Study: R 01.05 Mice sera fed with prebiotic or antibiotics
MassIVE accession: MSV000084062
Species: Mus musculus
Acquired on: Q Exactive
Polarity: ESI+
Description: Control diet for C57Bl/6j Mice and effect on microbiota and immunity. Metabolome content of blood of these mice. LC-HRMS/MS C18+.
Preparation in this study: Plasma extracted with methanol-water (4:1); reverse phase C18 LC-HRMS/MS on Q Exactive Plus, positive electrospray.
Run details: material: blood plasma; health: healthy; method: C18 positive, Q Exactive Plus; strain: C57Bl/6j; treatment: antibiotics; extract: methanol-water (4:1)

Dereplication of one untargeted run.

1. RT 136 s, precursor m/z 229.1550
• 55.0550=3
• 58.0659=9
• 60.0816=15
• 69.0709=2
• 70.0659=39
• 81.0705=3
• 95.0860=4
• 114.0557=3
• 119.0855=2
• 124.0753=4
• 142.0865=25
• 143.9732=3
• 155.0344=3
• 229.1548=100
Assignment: Composition C11H21N2O3+; not identified further. Likely class: Carboxylic acids and derivatives.
Chance of each structure for C11H20N2O3 [M]+: Tmap, CC(C(=O)N1CCCC1C(=O)[O-])[N+](C)(C)C 30% | other 70%
Annotated peaks: 229.1548 precursor | 142.0865 C7H12NO2+ | 119.0855 C9H11+ | 114.0557 C5H8NO2+ | 95.0860 C7H11+ | 81.0705 C6H9+ | 70.0659 C4H8N+ | 69.0709 C5H9+ | 60.0816 C3H10N+ | 58.0659 C3H8N+ | 55.0550 C4H7+

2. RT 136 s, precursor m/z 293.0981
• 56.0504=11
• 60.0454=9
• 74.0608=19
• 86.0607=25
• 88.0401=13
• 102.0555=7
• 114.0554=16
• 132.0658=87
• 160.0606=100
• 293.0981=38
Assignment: [M+H]+, C10H16N2O8, O=C(O)CN(CCN(CC(=O)O)CC(=O)O)CC(=O)O, EDTA [level 2]. Class: Organic acids and derivatives > Carboxylic acids and derivatives.
Annotated peaks: 293.0981 precursor | 160.0606 C6H10NO4+ | 132.0658 C5H10NO3+ | 114.0554 C5H8NO2+ | 102.0555 C4H8NO2+ | 88.0401 C3H6NO2+ | 86.0607 C4H8NO+ | 74.0608 C3H8NO+ | 60.0454 C2H6NO+ | 56.0504 C3H6N+

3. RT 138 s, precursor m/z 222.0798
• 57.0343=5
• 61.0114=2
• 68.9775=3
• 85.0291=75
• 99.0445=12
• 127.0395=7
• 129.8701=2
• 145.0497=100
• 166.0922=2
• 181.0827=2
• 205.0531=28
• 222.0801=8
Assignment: Composition C8H16NO4S+; not identified further.
Annotated peaks: 222.0801 precursor | 205.0531 C8H13O4S+ | 145.0497 C6H9O4+ | 127.0395 C6H7O3+ | 99.0445 C5H7O2+ | 85.0291 C4H5O2+ | 57.0343 C3H5O+

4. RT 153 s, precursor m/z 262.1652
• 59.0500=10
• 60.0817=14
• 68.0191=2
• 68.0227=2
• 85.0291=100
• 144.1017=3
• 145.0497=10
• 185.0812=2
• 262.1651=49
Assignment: Fragments are those of a acylcarnitine. Mass fits CAR 5:0;O, C12H23NO5, as [M+H]+.
Annotated peaks: 262.1651 precursor | 145.0497 C6H9O4+ | 85.0291 C4H5O2+ | 60.0817 C3H10N+ | 59.0500 C3H7O+

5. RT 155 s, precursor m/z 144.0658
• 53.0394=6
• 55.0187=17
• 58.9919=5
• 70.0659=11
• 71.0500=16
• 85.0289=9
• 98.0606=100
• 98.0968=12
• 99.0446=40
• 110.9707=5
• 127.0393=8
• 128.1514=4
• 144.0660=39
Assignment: Composition C6H10NO3+; not identified further.
Annotated peaks: 144.0660 precursor | 127.0393 C6H7O3+ | 99.0446 C5H7O2+ | 98.0606 C5H8NO+ | 85.0289 C4H5O2+ | 71.0500 C4H7O+ | 70.0659 C4H8N+ | 55.0187 C3H3O+ | 53.0394 C4H5+

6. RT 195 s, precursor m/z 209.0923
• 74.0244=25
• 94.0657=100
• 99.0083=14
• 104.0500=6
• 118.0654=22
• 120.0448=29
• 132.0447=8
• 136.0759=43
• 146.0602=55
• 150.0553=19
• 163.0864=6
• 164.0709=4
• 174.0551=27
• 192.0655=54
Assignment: Neutral formula C10H12N2O3 ([M+H]+); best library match Kynurenine, SMILES Nc1ccccc1C(=O)CC(N)C(=O)O. Compound class: Organooxygen compounds.
Annotated peaks: 174.0551 C10H8NO2+ | 164.0709 C9H10NO2+ | 150.0553 C8H8NO2+ | 146.0602 C9H8NO+ | 136.0759 C8H10NO+ | 132.0447 C8H6NO+ | 120.0448 C7H6NO+ | 118.0654 C8H8N+ | 104.0500 C7H6N+ | 99.0083 C4H3O3+ | 94.0657 C6H8N+ | 74.0244 C2H4NO2+

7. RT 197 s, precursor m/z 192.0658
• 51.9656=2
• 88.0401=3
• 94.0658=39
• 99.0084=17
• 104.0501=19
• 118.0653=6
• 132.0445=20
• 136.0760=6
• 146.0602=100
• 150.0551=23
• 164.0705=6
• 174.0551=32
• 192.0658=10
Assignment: Composition C10H10NO3+; not identified further.
Annotated peaks: 192.0658 precursor | 174.0551 C10H8NO2+ | 150.0551 C8H8NO2+ | 146.0602 C9H8NO+ | 136.0760 C8H10NO+ | 132.0445 C8H6NO+ | 118.0653 C8H8N+ | 104.0501 C7H6N+ | 99.0084 C4H3O3+ | 94.0658 C6H8N+

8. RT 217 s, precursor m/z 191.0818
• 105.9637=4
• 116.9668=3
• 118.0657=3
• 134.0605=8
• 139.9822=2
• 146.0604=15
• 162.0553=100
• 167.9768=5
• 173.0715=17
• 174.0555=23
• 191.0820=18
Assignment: Composition C10H11N2O2+; not identified further.
Annotated peaks: 191.0820 precursor | 174.0555 C10H8NO2+ | 173.0715 C10H9N2O+ | 162.0553 C9H8NO2+ | 146.0604 C9H8NO+ | 134.0605 C8H8NO+

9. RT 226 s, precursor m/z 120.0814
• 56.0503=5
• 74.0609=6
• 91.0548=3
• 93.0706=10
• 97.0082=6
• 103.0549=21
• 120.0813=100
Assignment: Composition C8H10N+; not identified further.
Annotated peaks: 120.0813 precursor | 103.0549 C8H7+ | 93.0706 C7H9+ | 91.0548 C7H7+ | 56.0503 C3H6N+

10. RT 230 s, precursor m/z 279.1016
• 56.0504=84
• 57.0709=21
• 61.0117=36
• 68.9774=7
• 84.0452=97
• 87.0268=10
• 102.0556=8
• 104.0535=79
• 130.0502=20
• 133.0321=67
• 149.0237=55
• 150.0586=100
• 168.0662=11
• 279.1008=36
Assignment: gamma-Glutamylmethionine, C10H18N2O5S, [M+H]+, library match (level 2). SMILES CSCCC(NC(=O)CCC(N)C(=O)O)C(=O)O. Belongs to Organic acids and derivatives > Carboxylic acids and derivatives.
Annotated peaks: 279.1008 precursor | 168.0662 C8H10NO3+ | 150.0586 C5H12NO2S+ | 149.0237 C8H5O3+ | 133.0321 C5H9O2S+ | 130.0502 C5H8NO3+ | 104.0535 C4H10NS+ | 102.0556 C4H8NO2+ | 87.0268 C4H7S+ | 84.0452 C4H6NO+ | 61.0117 C2H5S+ | 56.0504 C3H6N+

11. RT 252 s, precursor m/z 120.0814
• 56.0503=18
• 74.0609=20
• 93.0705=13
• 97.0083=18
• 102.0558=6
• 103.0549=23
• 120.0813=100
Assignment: Composition C8H10N+; not identified further.
Annotated peaks: 120.0813 precursor | 103.0549 C8H7+ | 93.0705 C7H9+ | 56.0503 C3H6N+

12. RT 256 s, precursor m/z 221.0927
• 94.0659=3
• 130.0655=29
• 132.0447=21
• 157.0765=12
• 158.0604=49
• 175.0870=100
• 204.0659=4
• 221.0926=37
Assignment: C11H13N2O3+; most likely C11H12N2O3 as [M+H]+. No structure assigned. Likely class: Indoles and derivatives.
Chance of each structure for C11H12N2O3 [M+H]+: Oxindolylalanine, NC(CC1C(=O)Nc2ccccc21)C(=O)O 45% | O=C(O)C1CC2c3ccccc3NOC2N1 4% | 2-(3-amino-2-oxo-3,4-dihydro-1H-quinolin-4-yl)acetic acid, NC1C(=O)Nc2ccccc2C1CC(=O)O 4% | O=C(O)C1CC2(O)c3ccccc3NC2N1 3% | other 44%
Annotated peaks: 221.0926 precursor | 204.0659 C11H10NO3+ | 175.0870 C10H11N2O+ | 158.0604 C10H8NO+ | 157.0765 C10H9N2+ | 132.0447 C8H6NO+ | 130.0655 C9H8N+

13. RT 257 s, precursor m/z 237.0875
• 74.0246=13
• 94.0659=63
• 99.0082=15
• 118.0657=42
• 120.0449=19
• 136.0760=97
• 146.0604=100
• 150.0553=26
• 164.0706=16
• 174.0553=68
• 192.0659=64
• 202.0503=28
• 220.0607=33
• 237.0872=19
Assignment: C11H12N2O4, seen as [M+H]+. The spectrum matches Formylkynurenine, NC(CC(=O)c1ccccc1NC=O)C(=O)O (MSI level 2). Belongs to Organooxygen compounds.
Annotated peaks: 237.0872 precursor | 220.0607 C11H10NO4+ | 202.0503 C11H8NO3+ | 192.0659 C10H10NO3+ | 174.0553 C10H8NO2+ | 164.0706 C9H10NO2+ | 150.0553 C8H8NO2+ | 146.0604 C9H8NO+ | 136.0760 C8H10NO+ | 120.0449 C7H6NO+ | 118.0657 C8H8N+ | 99.0082 C4H3O3+ | 94.0659 C6H8N+ | 74.0246 C2H4NO2+

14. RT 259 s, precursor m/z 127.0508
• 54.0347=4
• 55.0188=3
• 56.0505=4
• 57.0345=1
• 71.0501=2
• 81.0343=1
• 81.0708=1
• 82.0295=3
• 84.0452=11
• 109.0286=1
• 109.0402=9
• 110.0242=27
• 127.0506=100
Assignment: Putatively Thymine (C5H6N2O2, [M+H]+): Cc1cnc(O)nc1O. Belongs to Diazines.
Annotated peaks: 127.0506 precursor | 110.0242 C5H4NO2+ | 109.0402 C5H5N2O+ | 84.0452 C4H6NO+ | 82.0295 C4H4NO+ | 56.0505 C3H6N+ | 54.0347 C3H4N+

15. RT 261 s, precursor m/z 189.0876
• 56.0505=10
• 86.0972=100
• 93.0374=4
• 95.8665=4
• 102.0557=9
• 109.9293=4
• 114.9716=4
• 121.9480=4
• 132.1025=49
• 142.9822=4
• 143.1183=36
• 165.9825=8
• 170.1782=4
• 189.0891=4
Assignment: Composition C7H13N2O4+; not identified further. May be an in-source fragment.
Annotated peaks: 189.0891 precursor | 102.0557 C4H8NO2+ | 86.0972 C5H12N+ | 56.0505 C3H6N+

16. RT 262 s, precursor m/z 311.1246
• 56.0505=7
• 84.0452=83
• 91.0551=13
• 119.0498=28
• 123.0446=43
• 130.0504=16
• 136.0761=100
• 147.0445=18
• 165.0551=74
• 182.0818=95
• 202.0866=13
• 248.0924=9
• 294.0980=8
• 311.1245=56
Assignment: [M+H]+ of Glutamyltyrosine (C14H18N2O6); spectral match. c1cc(CC(NC(=O)CCC(N)C(=O)O)C(=O)O)ccc1O. Class: Organic acids and derivatives > Carboxylic acids and derivatives.
Annotated peaks: 311.1245 precursor | 294.0980 C14H16NO6+ | 248.0924 C13H14NO4+ | 202.0866 C12H12NO2+ | 182.0818 C9H12NO3+ | 165.0551 C9H9O3+ | 147.0445 C9H7O2+ | 136.0761 C8H10NO+ tyrosine immonium | 130.0504 C5H8NO3+ | 123.0446 C7H7O2+ | 119.0498 C8H7O+ | 91.0551 C7H7+ benzyl/tropylium | 84.0452 C4H6NO+

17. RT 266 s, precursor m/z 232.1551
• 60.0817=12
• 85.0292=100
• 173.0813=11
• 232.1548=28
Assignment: [M+H]+ of CAR 4:0, C11H21NO4 (rule-based lipid annotation).
Annotated peaks: 232.1548 precursor | 173.0813 C8H13O4+ | 85.0292 C4H5O2+ | 60.0817 C3H10N+

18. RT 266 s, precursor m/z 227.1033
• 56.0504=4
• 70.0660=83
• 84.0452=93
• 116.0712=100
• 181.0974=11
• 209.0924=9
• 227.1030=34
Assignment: Neutral formula C10H14N2O4 ([M+H]+); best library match PyroGlu-Pro, SMILES O=C1CCC(C(=O)N2CCCC2C(=O)O)N1. Class: Carboxylic acids and derivatives.
Annotated peaks: 227.1030 precursor | 209.0924 C10H13N2O3+ | 181.0974 C9H13N2O2+ | 116.0712 C5H10NO2+ | 84.0452 C4H6NO+ | 70.0660 C4H8N+ pyrrolinium (proline/pyrrolidine immonium) | 56.0504 C3H6N+

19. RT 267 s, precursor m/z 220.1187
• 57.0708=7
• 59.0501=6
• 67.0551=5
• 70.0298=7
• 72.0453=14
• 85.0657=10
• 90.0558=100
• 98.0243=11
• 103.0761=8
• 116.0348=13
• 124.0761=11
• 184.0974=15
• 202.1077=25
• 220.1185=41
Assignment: [M+H]+, C9H17NO5, CC(C)(CO)C(O)C(=O)NCCC(=O)O, pantothenic acid [level 2]. Belongs to Organooxygen compounds.
Annotated peaks: 220.1185 precursor | 202.1077 C9H16NO4+ | 184.0974 C9H14NO3+ | 124.0761 C7H10NO+ | 116.0348 C4H6NO3+ | 103.0761 C5H11O2+ | 98.0243 C4H4NO2+ | 90.0558 C3H8NO2+ | 85.0657 C5H9O+ | 72.0453 C3H6NO+ | 70.0298 C3H4NO+ | 67.0551 C5H7+ | 59.0501 C3H7O+ | 57.0708 C4H9+

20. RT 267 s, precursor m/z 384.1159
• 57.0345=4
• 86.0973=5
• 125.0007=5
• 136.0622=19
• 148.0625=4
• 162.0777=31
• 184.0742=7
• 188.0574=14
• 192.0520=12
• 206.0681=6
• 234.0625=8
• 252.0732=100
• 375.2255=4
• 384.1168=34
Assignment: Neutral formula C14H17N5O8 ([M+H]+); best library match S-N6-succinyladenosine, SMILES O=C(O)CC(Nc1ncnc2c1ncn2C1OC(CO)C(O)C1O)C(=O)O. Compound class: Purine nucleosides.
Annotated peaks: 384.1168 precursor | 148.0625 C6H6N5+

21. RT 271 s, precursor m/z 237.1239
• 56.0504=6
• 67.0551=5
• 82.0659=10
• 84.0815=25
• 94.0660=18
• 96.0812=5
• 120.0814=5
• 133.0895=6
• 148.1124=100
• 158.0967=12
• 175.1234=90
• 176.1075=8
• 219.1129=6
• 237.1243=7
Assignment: Composition C12H17N2O3+; not identified further.
Annotated peaks: 237.1243 precursor | 176.1075 C11H14NO+ | 175.1234 C11H15N2+ | 158.0967 C11H12N+ | 148.1124 C10H14N+ | 120.0814 C8H10N+ | 96.0812 C6H10N+ | 94.0660 C6H8N+ | 84.0815 C5H10N+ | 82.0659 C5H8N+ | 67.0551 C5H7+ | 56.0504 C3H6N+

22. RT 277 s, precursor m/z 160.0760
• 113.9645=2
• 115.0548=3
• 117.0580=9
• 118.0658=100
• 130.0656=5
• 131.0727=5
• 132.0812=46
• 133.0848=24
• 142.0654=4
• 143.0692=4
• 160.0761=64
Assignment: C10H10NO+; most likely C10H9NO as [M+H]+. No structure assigned. Likely class: Indoles and derivatives.
Chance of each structure for C10H9NO [M+H]+: Indole-3-acetaldehyde, O=CCc1c[nH]c2ccccc12 29% | other 71%
Annotated peaks: 160.0761 precursor | 132.0812 C9H10N+ | 130.0656 C9H8N+ | 118.0658 C8H8N+

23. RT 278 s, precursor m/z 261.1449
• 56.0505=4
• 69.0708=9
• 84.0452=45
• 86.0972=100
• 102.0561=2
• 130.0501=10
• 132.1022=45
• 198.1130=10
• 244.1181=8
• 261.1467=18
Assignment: [M+H]+ of gamma-Glutamylleucine (C11H20N2O5); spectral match. C(O)(CCC(N)C(=O)O)=NC(CC(C)C)C(=O)O No standard was run, so an isomer is possible. Compound class: Carboxylic acids and derivatives.
Annotated peaks: 261.1467 precursor | 198.1130 C10H16NO3+ | 132.1022 C6H14NO2+ | 130.0501 C5H8NO3+ | 102.0561 C4H8NO2+ | 86.0972 C5H12N+ | 84.0452 C4H6NO+ | 56.0505 C3H6N+

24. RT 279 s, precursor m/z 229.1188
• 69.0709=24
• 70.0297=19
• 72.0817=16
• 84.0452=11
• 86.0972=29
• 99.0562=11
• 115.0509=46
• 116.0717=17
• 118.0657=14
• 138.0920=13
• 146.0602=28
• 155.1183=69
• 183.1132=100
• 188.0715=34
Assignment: C10H17N2O4+; most likely C10H16N2O4 as [M+H]+. No structure assigned. Likely class: Carboxylic acids and derivatives.
Annotated peaks: 183.1132 C9H15N2O2+ | 155.1183 C8H15N2O+ | 146.0602 C9H8NO+ | 138.0920 C8H12NO+ | 118.0657 C8H8N+ | 116.0717 C5H10NO2+ | 115.0509 C4H7N2O2+ | 99.0562 C4H7N2O+ | 86.0972 C5H12N+ | 84.0452 C4H6NO+ | 72.0817 C4H10N+ | 70.0297 C3H4NO+ | 69.0709 C5H9+

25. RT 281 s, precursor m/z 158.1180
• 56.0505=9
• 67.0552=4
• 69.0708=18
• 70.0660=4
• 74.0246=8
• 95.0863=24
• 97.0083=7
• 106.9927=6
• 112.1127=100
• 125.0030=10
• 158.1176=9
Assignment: Level 3: related to the [M+H-H2O]+ ion of 2-amino-3-hydroxynonanoic acid, CCCCCCC(O)C(N)C(=O)O, with -CH2 (-14.0157 Da). Ion formula C8H16NO2+. Treat the relationship as a lead only.
Annotated peaks: 158.1176 precursor | 112.1127 C7H14N+ | 95.0863 C7H11+ | 74.0246 C2H4NO2+ | 70.0660 C4H8N+ | 69.0708 C5H9+ | 67.0552 C5H7+ | 56.0505 C3H6N+

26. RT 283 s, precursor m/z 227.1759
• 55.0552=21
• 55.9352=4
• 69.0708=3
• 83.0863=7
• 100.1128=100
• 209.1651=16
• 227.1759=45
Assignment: Composition C12H23N2O2+; not identified further.
Annotated peaks: 227.1759 precursor | 209.1651 C12H21N2O+ | 100.1128 C6H14N+ | 83.0863 C6H11+ | 55.0552 C4H7+

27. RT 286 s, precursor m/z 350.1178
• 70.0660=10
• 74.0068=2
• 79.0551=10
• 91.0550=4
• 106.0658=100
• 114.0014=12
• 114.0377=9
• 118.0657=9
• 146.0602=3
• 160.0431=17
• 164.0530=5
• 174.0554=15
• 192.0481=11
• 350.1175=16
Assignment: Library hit: Ampicillin; C16H19N3O4S; [M+H]+; C(O)(=NC1C(=O)N2C1SC(C)(C)C2C(=O)O)C(N)c1ccccc1. (Lactams).
Annotated peaks: 350.1175 precursor | 192.0481 C10H10NOS+ | 174.0554 C10H8NO2+ | 164.0530 C9H10NS+ | 160.0431 C6H10NO2S+ | 146.0602 C9H8NO+ | 118.0657 C8H8N+ | 114.0377 C5H8NS+ | 114.0014 C4H4NOS+ | 106.0658 C7H8N+ | 91.0550 C7H7+ benzyl/tropylium | 79.0551 C6H7+ | 74.0068 C2H4NS+ | 70.0660 C4H8N+

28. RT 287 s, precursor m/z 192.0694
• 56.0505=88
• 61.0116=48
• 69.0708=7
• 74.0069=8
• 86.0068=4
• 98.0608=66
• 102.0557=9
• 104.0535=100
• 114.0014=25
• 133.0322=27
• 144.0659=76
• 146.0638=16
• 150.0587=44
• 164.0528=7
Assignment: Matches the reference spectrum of N-acetyl-dl-methionine. Formula C7H13NO3S, ion [M+H]+, structure CSCCC(NC(C)=O)C(=O)O. Ambiguous: CCCC(=O)NC(CS)C(=O)O fits too. Compound class: Carboxylic acids and derivatives.
Annotated peaks: 150.0587 C5H12NO2S+ | 146.0638 C6H12NOS+ | 144.0659 C6H10NO3+ | 133.0322 C5H9O2S+ | 104.0535 C4H10NS+ | 102.0557 C4H8NO2+ | 98.0608 C5H8NO+ | 61.0116 C2H5S+ | 56.0505 C3H6N+

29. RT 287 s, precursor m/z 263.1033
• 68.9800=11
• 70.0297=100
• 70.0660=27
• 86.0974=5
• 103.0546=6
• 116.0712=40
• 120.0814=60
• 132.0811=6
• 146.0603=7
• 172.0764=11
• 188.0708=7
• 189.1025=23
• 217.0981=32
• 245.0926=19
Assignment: C13H15N2O4+; most likely C13H14N2O4 as [M+H]+. No structure assigned. Likely class: Carboxylic acids and derivatives.
Chance of each structure: O=C(O)CC1NC(=O)C(Cc2ccccc2)NC1=O as [M+H]+ 33% | 5-benzyl-1-methyl-3,6-dioxopiperazine-2-carboxylic acid, CN1C(=O)C(Cc2ccccc2)NC(=O)C1C(=O)O as [M+H]+ 6% | Asp-Phe, NC(CC(=O)O)C(=O)NC(Cc1ccccc1)C(=O)O as [M+H-H2O]+ 6% | 6-amino-3-benzyl-1,4-oxazocane-2,5,8-trione, NC1CC(=O)OC(=O)C(Cc2ccccc2)NC1=O as [M+H]+ 5% | other 50%
Annotated peaks: 245.0926 C13H13N2O3+ | 217.0981 C12H13N2O2+ | 189.1025 C11H13N2O+ | 188.0708 C11H10NO2+ | 172.0764 C11H10NO+ | 146.0603 C9H8NO+ | 132.0811 C9H10N+ | 120.0814 C8H10N+ | 116.0712 C5H10NO2+ | 103.0546 C8H7+ | 70.0660 C4H8N+ | 70.0297 C3H4NO+

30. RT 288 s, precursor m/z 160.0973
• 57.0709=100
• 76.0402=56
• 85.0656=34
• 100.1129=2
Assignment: C7H14NO3+; most likely C7H13NO3 as [M+H]+. No structure assigned. Likely class: Carboxylic acids and derivatives.
Chance of each structure for C7H13NO3 [M+H]+: Gly-C5:0, CCCCC(=O)NCC(=O)O 20% | Isovalerylglycine, CC(C)CC(=O)NCC(=O)O 8% | other 72%
Annotated peaks: 85.0656 C5H9O+ | 76.0402 C2H6NO2+ | 57.0709 C4H9+

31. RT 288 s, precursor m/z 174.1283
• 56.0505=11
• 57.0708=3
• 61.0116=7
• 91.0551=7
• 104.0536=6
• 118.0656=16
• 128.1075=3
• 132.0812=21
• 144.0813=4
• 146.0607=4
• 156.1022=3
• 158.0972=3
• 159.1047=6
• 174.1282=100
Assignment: C12H16N+; most likely C12H15N as [M+H]+. No structure assigned.
Chance of each structure for C12H15N [M+H]+: 2,2,4-Trimethyl-1,2-dihydroquinoline, CC1=CC(C)(C)Nc2ccccc21 34% | other 66%
Annotated peaks: 174.1282 precursor | 159.1047 C11H13N+• | 158.0972 C11H12N+ | 144.0813 C10H10N+ | 132.0812 C9H10N+ | 118.0656 C8H8N+ | 91.0551 C7H7+ | 57.0708 C4H9+ | 56.0505 C3H6N+

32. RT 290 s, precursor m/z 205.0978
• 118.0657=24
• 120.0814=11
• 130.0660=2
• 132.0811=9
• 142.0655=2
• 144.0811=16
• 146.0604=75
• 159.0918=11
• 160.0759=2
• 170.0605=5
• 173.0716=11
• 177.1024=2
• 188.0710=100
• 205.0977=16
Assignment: Neutral formula C11H12N2O2 ([M+H]+); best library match Tryptophan, SMILES NC(Cc1c[nH]c2ccccc12)C(=O)O. Alternative with the same formula: O=C(O)CNCc1c[nH]c2ccccc12. (Organoheterocyclic compounds / Indoles and derivatives).
Annotated peaks: 205.0977 precursor | 188.0710 C11H10NO2+ | 170.0605 C11H8NO+ | 160.0759 C10H10NO+ | 159.0918 C10H11N2+ | 146.0604 C9H8NO+ | 144.0811 C10H10N+ | 142.0655 C10H8N+ | 132.0811 C9H10N+ | 130.0660 C9H8N+ | 118.0657 C8H8N+

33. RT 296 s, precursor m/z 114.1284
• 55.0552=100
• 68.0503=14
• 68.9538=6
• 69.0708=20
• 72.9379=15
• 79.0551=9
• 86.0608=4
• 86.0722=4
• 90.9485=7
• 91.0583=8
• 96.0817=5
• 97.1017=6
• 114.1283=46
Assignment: Composition C7H16N+; not identified further.
Annotated peaks: 114.1283 precursor | 97.1017 C7H13+ | 69.0708 C5H9+ | 55.0552 C4H7+
